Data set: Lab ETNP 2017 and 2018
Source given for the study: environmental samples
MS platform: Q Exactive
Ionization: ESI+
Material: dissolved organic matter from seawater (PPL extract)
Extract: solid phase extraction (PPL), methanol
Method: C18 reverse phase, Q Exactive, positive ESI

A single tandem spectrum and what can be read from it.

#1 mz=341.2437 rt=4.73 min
strong (>30%): 98.096 [C6H12N+] 198.149 [C11H20NO2+] 226.144 [C12H20NO3+]
medium (5-30%): 81.070 [C6H9+] 99.080 [C6H11O+] 111.044 [C6H7O2+] 116.107 [C6H14NO+] 169.086 [C9H13O3+] 341.243 [precursor]
weak (<5%): 83.049 109.065 114.091 135.080 137.096 151.075 153.091 164.144 208.133 247.133 323.232 [C18H31N2O3+] 324.150
-> C18H33N2O4+; most likely C18H32N2O4 as [M+H]+. No structure assigned. (p = 0.95)
